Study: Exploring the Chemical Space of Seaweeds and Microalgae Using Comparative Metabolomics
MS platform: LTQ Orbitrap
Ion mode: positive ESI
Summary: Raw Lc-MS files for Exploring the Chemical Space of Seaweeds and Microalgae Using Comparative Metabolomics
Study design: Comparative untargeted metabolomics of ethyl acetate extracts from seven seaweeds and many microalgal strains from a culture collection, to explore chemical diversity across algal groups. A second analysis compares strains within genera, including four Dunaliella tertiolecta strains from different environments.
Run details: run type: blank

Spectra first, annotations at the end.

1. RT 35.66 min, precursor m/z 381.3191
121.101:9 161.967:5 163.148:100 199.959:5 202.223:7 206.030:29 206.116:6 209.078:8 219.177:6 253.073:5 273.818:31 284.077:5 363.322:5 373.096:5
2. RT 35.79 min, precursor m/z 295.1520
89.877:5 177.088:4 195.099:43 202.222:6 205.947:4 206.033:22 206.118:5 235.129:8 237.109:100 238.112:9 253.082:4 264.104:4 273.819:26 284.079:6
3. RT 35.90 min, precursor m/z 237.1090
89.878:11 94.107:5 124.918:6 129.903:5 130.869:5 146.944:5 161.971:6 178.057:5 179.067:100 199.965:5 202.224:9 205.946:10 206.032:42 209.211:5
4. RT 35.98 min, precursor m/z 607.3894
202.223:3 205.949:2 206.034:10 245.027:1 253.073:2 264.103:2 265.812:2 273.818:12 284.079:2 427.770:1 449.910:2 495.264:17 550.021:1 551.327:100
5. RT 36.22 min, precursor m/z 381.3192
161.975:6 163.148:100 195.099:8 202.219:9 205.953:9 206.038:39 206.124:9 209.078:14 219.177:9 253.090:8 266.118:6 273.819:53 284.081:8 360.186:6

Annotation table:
1 (381.3191): No annotation.
2 (295.1520): Not annotated.
3 (237.1090): Unknown.
4 (607.3894): Unassigned.
5 (381.3192): No annotation.
